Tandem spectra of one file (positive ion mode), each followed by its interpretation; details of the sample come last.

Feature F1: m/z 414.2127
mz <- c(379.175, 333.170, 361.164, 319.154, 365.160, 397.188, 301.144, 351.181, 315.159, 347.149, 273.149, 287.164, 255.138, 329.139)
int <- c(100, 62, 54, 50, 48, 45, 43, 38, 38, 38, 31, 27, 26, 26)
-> C20H32NO8+; most likely C20H28O8 as [M+NH4]+. No structure assigned. Estimated probability 0.99. Observed at 403 s.
Peak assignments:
379.175 = C20H27O7+ loss of H2O + NH3
365.160 = C19H25O7+ loss of CH7NO
361.164 = C20H25O6+ loss of 2 H2O + NH3
351.181 = C19H27O6+ loss of CH5NO2
347.149 = C19H23O6+ loss of CH9NO2
333.170 = C19H25O5+ loss of CH7NO3
329.139 = C19H21O5+ loss of CH11NO3
319.154 = C18H23O5+ loss of C2H9NO3
315.159 = C19H23O4+ loss of CH9NO4
301.144 = C18H21O4+
287.164 = C18H23O3+
273.149 = C17H21O3+
255.138 = C17H19O2+

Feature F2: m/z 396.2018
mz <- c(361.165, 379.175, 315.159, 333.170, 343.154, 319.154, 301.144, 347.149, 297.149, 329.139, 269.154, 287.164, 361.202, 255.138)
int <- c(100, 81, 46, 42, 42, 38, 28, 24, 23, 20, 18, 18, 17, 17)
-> C20H30NO7+; most likely C20H26O7 as [M+NH4]+. No structure assigned. Estimated probability 0.98. Observed at 404 s.
Peak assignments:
379.175 = C20H27O7+ loss of NH3
361.165 = C20H25O6+ loss of H2O + NH3
347.149 = C19H23O6+ loss of CH7NO
343.154 = C20H23O5+ loss of 2 H2O + NH3
333.170 = C19H25O5+ loss of CH5NO2
329.139 = C19H21O5+ loss of CH9NO2
319.154 = C18H23O5+ loss of C2H7NO2
315.159 = C19H23O4+ loss of CH7NO3
301.144 = C18H21O4+ loss of C2H9NO3
297.149 = C19H21O3+ loss of CH9NO4
287.164 = C18H23O3+
269.154 = C18H21O2+
255.138 = C17H19O2+

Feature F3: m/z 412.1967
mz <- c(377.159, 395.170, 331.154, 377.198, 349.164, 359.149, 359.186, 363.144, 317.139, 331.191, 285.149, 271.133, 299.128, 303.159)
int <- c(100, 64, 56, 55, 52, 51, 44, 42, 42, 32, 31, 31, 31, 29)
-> C20H30NO8+; most likely C20H26O8 as [M+NH4]+. No structure assigned. Estimated probability 0.98. Observed at 404 s.
Peak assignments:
395.170 = C20H27O8+ loss of NH3
377.159 = C20H25O7+ loss of H2O + NH3
363.144 = C19H23O7+ loss of CH7NO
359.149 = C20H23O6+ loss of 2 H2O + NH3
349.164 = C19H25O6+ loss of CH5NO2
331.154 = C19H23O5+ loss of CH7NO3
317.139 = C18H21O5+ loss of C2H9NO3
303.159 = C18H23O4+
299.128 = C18H19O4+
285.149 = C18H21O3+
271.133 = C17H19O3+

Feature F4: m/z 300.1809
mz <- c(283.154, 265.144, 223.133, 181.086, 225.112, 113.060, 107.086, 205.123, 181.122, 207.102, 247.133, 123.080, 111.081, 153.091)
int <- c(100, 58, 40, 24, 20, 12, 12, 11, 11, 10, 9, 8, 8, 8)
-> C15H26NO5+; most likely C15H22O5 as [M+NH4]+. No structure assigned. Estimated probability 0.99. Observed at 404 s.
Peak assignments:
283.154 = C15H23O5+ loss of NH3
265.144 = C15H21O4+ loss of H2O + NH3
247.133 = C15H19O3+ loss of 2 H2O + NH3
225.112 = C12H17O4+ loss of C3H9NO
223.133 = C13H19O3+ loss of C2H7NO2
207.102 = C12H15O3+ loss of C3H11NO2
205.123 = C13H17O2+ loss of C2H9NO3
181.122 = C11H17O2+
181.086 = C10H13O3+
153.091 = C9H13O2+
123.080 = C8H11O+
113.060 = C6H9O2+
111.081 = C7H11O+
107.086 = C8H11+

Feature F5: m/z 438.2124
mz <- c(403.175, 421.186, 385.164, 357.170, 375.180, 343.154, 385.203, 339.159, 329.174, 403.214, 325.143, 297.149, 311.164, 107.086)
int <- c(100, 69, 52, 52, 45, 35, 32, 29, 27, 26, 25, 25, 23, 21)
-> C22H32NO8+; most likely C22H28O8 as [M+NH4]+. No structure assigned. Estimated probability 0.97. Observed at 404 s.
Peak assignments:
421.186 = C22H29O8+ loss of NH3
403.175 = C22H27O7+ loss of H2O + NH3
385.164 = C22H25O6+ loss of 2 H2O + NH3
375.180 = C21H27O6+ loss of CH5NO2
357.170 = C21H25O5+ loss of CH7NO3
343.154 = C20H23O5+ loss of C2H9NO3
339.159 = C21H23O4+ loss of CH9NO4
329.174 = C20H25O4+
325.143 = C20H21O4+
311.164 = C20H23O3+
297.149 = C19H21O3+
107.086 = C8H11+

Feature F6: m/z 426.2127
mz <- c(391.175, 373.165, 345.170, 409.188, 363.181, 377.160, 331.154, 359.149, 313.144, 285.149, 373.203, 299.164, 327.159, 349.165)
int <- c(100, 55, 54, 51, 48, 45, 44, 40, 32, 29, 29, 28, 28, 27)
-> C21H32NO8+; most likely C21H28O8 as [M+NH4]+. No structure assigned. Estimated probability 0.98. Observed at 405 s.
Peak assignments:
409.188 = C21H29O8+ loss of NH3
391.175 = C21H27O7+ loss of H2O + NH3
377.160 = C20H25O7+ loss of CH7NO
373.165 = C21H25O6+ loss of 2 H2O + NH3
363.181 = C20H27O6+ loss of CH5NO2
359.149 = C20H23O6+ loss of CH9NO2
349.165 = C19H25O6+ loss of C2H7NO2
345.170 = C20H25O5+ loss of CH7NO3
331.154 = C19H23O5+ loss of C2H9NO3
327.159 = C20H23O4+ loss of CH9NO4
313.144 = C19H21O4+
299.164 = C19H23O3+
285.149 = C18H21O3+

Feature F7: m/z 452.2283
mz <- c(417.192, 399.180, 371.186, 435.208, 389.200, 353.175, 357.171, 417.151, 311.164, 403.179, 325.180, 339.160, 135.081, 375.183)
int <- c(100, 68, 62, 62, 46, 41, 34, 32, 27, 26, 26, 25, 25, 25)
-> C23H34NO8+; most likely C23H30O8 as [M+NH4]+. No structure assigned. Estimated probability 0.96. Observed at 405 s.
Peak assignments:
417.192 = C23H29O7+ loss of H2O + NH3
399.180 = C23H27O6+ loss of 2 H2O + NH3
371.186 = C22H27O5+ loss of CH7NO3
357.171 = C21H25O5+ loss of C2H9NO3
353.175 = C22H25O4+ loss of CH9NO4
339.160 = C21H23O4+
325.180 = C21H25O3+
311.164 = C20H23O3+
135.081 = C9H11O+

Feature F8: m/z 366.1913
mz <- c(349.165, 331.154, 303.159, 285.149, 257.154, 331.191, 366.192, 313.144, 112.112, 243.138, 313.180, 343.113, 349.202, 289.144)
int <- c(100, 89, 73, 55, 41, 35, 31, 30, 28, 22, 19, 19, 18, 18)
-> Composition C19H28NO6+; not identified further. Estimated probability 1.00. Observed at 406 s.
Peak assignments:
366.192 = C19H28NO6+ precursor
349.165 = C19H25O6+ loss of NH3
331.154 = C19H23O5+ loss of H2O + NH3
313.144 = C19H21O4+ loss of 2 H2O + NH3
303.159 = C18H23O4+ loss of CH5NO2
289.144 = C17H21O4+ loss of C2H7NO2
285.149 = C18H21O3+ loss of CH7NO3
257.154 = C17H21O2+
243.138 = C16H19O2+

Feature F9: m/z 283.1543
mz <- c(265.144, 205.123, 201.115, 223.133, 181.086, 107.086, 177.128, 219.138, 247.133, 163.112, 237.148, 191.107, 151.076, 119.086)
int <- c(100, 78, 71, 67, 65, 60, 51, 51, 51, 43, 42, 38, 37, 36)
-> C15H23O5+; most likely C15H22O5 as [M+H]+. No structure assigned. Estimated probability 0.97. Observed at 406 s.
Peak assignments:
265.144 = C15H21O4+ loss of H2O
247.133 = C15H19O3+ loss of 2 H2O
237.148 = C14H21O3+ loss of CH2O2
223.133 = C13H19O3+ loss of C2H4O2
219.138 = C14H19O2+ loss of CH2O2 + H2O
205.123 = C13H17O2+ loss of C2H6O3
191.107 = C12H15O2+ loss of C3H8O3
181.086 = C10H13O3+
177.128 = C12H17O+
163.112 = C11H15O+
151.076 = C9H11O2+
119.086 = C9H11+
107.086 = C8H11+

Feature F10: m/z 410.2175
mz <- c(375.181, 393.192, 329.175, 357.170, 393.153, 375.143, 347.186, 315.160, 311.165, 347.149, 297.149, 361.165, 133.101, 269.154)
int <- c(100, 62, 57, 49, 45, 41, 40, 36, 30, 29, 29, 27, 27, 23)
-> C21H32NO7+; most likely C21H28O7 as [M+NH4]+. No structure assigned. Estimated probability 0.98. Observed at 407 s.
Peak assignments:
393.192 = C21H29O7+ loss of NH3
375.181 = C21H27O6+ loss of H2O + NH3
361.165 = C20H25O6+ loss of CH7NO
357.170 = C21H25O5+ loss of 2 H2O + NH3
347.186 = C20H27O5+ loss of CH5NO2
347.149 = C19H23O6+ loss of C2H9NO
329.175 = C20H25O4+ loss of CH7NO3
315.160 = C19H23O4+ loss of C2H9NO3
311.165 = C20H23O3+ loss of CH9NO4
297.149 = C19H21O3+
269.154 = C18H21O2+
133.101 = C10H13+

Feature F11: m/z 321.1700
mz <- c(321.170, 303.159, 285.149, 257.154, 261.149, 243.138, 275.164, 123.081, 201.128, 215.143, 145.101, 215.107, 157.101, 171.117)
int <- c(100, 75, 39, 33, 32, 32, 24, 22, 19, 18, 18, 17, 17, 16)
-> Composition C18H25O5+; not identified further. Estimated probability 1.00. Observed at 407 s.
Peak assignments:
321.170 = C18H25O5+ precursor
303.159 = C18H23O4+ loss of H2O
285.149 = C18H21O3+ loss of 2 H2O
275.164 = C17H23O3+ loss of CH2O2
261.149 = C16H21O3+ loss of C2H4O2
257.154 = C17H21O2+ loss of CH2O2 + H2O
243.138 = C16H19O2+ loss of C2H6O3
215.143 = C15H19O+
215.107 = C14H15O2+
201.128 = C14H17O+
171.117 = C13H15+
157.101 = C12H13+
145.101 = C11H13+
123.081 = C8H11O+

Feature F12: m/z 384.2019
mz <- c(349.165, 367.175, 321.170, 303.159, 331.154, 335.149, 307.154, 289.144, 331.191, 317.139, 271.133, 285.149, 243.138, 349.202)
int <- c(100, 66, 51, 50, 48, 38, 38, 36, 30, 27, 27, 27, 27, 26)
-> C19H30NO7+; most likely C19H26O7 as [M+NH4]+. No structure assigned. Estimated probability 0.97. Observed at 409 s.
Peak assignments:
367.175 = C19H27O7+ loss of NH3
349.165 = C19H25O6+ loss of H2O + NH3
335.149 = C18H23O6+ loss of CH7NO
331.154 = C19H23O5+ loss of 2 H2O + NH3
321.170 = C18H25O5+ loss of CH5NO2
317.139 = C18H21O5+ loss of CH9NO2
307.154 = C17H23O5+ loss of C2H7NO2
303.159 = C18H23O4+ loss of CH7NO3
289.144 = C17H21O4+ loss of C2H9NO3
285.149 = C18H21O3+ loss of CH9NO4
271.133 = C17H19O3+
243.138 = C16H19O2+

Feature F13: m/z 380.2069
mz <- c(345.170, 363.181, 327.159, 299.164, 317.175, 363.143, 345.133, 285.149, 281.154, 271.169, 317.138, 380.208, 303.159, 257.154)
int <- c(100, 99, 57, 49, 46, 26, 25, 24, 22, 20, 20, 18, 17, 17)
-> C20H30NO6+; most likely C20H26O6 as [M+NH4]+. No structure assigned. Estimated probability 0.98. Observed at 409 s.
Peak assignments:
380.208 = C20H30NO6+ precursor
363.181 = C20H27O6+ loss of NH3
345.170 = C20H25O5+ loss of H2O + NH3
327.159 = C20H23O4+ loss of 2 H2O + NH3
317.175 = C19H25O4+ loss of CH5NO2
317.138 = C18H21O5+ loss of C2H9NO
303.159 = C18H23O4+ loss of C2H7NO2
299.164 = C19H23O3+ loss of CH7NO3
285.149 = C18H21O3+ loss of C2H9NO3
281.154 = C19H21O2+ loss of CH9NO4
271.169 = C18H23O2+
257.154 = C17H21O2+

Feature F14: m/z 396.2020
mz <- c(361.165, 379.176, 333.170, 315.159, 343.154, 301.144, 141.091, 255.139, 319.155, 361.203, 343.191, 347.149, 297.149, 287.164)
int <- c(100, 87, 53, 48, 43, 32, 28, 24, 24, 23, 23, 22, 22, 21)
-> C20H30NO7+; most likely C20H26O7 as [M+NH4]+. No structure assigned. Estimated probability 0.96. Observed at 410 s.
Peak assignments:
379.176 = C20H27O7+ loss of NH3
361.165 = C20H25O6+ loss of H2O + NH3
347.149 = C19H23O6+ loss of CH7NO
343.154 = C20H23O5+ loss of 2 H2O + NH3
333.170 = C19H25O5+ loss of CH5NO2
319.155 = C18H23O5+ loss of C2H7NO2
315.159 = C19H23O4+ loss of CH7NO3
301.144 = C18H21O4+ loss of C2H9NO3
297.149 = C19H21O3+ loss of CH9NO4
287.164 = C18H23O3+
255.139 = C17H19O2+
141.091 = C8H13O2+

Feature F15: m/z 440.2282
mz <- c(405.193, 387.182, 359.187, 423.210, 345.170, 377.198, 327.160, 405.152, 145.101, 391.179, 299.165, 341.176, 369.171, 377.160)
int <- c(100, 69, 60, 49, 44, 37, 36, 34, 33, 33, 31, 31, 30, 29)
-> C22H34NO8+; most likely C22H30O8 as [M+NH4]+. No structure assigned. Estimated probability 0.97. Observed at 411 s.
Peak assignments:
405.193 = C22H29O7+ loss of H2O + NH3
387.182 = C22H27O6+ loss of 2 H2O + NH3
377.160 = C20H25O7+ loss of C2H9NO
369.171 = C22H25O5+ loss of H9NO3
359.187 = C21H27O5+ loss of CH7NO3
345.170 = C20H25O5+ loss of C2H9NO3
341.176 = C21H25O4+ loss of CH9NO4
327.160 = C20H23O4+
299.165 = C19H23O3+
145.101 = C11H13+

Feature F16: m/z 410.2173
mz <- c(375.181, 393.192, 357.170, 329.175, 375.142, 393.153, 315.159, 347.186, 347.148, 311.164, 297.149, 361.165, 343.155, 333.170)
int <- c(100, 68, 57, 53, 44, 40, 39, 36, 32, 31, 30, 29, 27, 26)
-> C21H32NO7+; most likely C21H28O7 as [M+NH4]+. No structure assigned. Estimated probability 0.96. Observed at 412 s.
Peak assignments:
393.192 = C21H29O7+ loss of NH3
375.181 = C21H27O6+ loss of H2O + NH3
361.165 = C20H25O6+ loss of CH7NO
357.170 = C21H25O5+ loss of 2 H2O + NH3
347.186 = C20H27O5+ loss of CH5NO2
347.148 = C19H23O6+ loss of C2H9NO
343.155 = C20H23O5+ loss of CH9NO2
333.170 = C19H25O5+ loss of C2H7NO2
329.175 = C20H25O4+ loss of CH7NO3
315.159 = C19H23O4+ loss of C2H9NO3
311.164 = C20H23O3+ loss of CH9NO4
297.149 = C19H21O3+

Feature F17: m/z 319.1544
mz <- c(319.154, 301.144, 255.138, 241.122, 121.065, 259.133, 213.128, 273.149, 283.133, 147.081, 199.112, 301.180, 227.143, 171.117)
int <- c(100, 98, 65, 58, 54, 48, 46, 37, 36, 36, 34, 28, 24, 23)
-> Composition C18H23O5+; not identified further. Possibly formed in the source. Estimated probability 1.00. Observed at 413 s.
Peak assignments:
319.154 = C18H23O5+ precursor
301.144 = C18H21O4+ loss of H2O
283.133 = C18H19O3+ loss of 2 H2O
273.149 = C17H21O3+ loss of CH2O2
259.133 = C16H19O3+ loss of C2H4O2
255.138 = C17H19O2+ loss of CH2O2 + H2O
241.122 = C16H17O2+ loss of C2H6O3
227.143 = C16H19O+ loss of C2H4O4
213.128 = C15H17O+
199.112 = C14H15O+
171.117 = C13H15+
147.081 = C10H11O+
121.065 = C8H9O+

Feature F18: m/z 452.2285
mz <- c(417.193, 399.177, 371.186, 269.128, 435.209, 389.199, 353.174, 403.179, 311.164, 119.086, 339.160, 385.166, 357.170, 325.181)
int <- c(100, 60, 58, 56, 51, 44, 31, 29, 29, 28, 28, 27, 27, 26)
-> C23H34NO8+; most likely C23H30O8 as [M+NH4]+. No structure assigned. Estimated probability 0.96. Observed at 413 s.
Peak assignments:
417.193 = C23H29O7+ loss of H2O + NH3
385.166 = C22H25O6+ loss of CH9NO2
371.186 = C22H27O5+ loss of CH7NO3
357.170 = C21H25O5+ loss of C2H9NO3
353.174 = C22H25O4+ loss of CH9NO4
339.160 = C21H23O4+
325.181 = C21H25O3+
311.164 = C20H23O3+
119.086 = C9H11+

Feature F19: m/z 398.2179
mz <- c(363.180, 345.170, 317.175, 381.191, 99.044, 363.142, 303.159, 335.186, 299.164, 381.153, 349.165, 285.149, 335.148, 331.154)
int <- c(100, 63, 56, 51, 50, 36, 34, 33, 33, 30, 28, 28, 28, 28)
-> C20H32NO7+; most likely C20H28O7 as [M+NH4]+. No structure assigned. Estimated probability 0.97. Observed at 415 s.
Peak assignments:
381.191 = C20H29O7+ loss of NH3
363.180 = C20H27O6+ loss of H2O + NH3
349.165 = C19H25O6+ loss of CH7NO
345.170 = C20H25O5+ loss of 2 H2O + NH3
335.186 = C19H27O5+ loss of CH5NO2
335.148 = C18H23O6+ loss of C2H9NO
331.154 = C19H23O5+ loss of CH9NO2
317.175 = C19H25O4+ loss of CH7NO3
303.159 = C18H23O4+ loss of C2H9NO3
299.164 = C19H23O3+ loss of CH9NO4
285.149 = C18H21O3+
99.044 = C5H7O2+

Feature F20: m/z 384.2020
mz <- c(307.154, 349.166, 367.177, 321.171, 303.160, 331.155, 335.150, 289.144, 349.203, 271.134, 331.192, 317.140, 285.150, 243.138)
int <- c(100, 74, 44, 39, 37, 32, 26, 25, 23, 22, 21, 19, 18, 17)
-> C19H30NO7+; most likely C19H26O7 as [M+NH4]+. No structure assigned. Estimated probability 0.95. Observed at 415 s.
Peak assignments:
367.177 = C19H27O7+ loss of NH3
349.166 = C19H25O6+ loss of H2O + NH3
335.150 = C18H23O6+ loss of CH7NO
331.155 = C19H23O5+ loss of 2 H2O + NH3
321.171 = C18H25O5+ loss of CH5NO2
317.140 = C18H21O5+ loss of CH9NO2
307.154 = C17H23O5+ loss of C2H7NO2
303.160 = C18H23O4+ loss of CH7NO3
289.144 = C17H21O4+ loss of C2H9NO3
285.150 = C18H21O3+ loss of CH9NO4
271.134 = C17H19O3+
243.138 = C16H19O2+

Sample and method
Source given for the study: Ocean Environmental Samples
Acquired on: Q Exactive
Sample: method: Q Exactive
Study: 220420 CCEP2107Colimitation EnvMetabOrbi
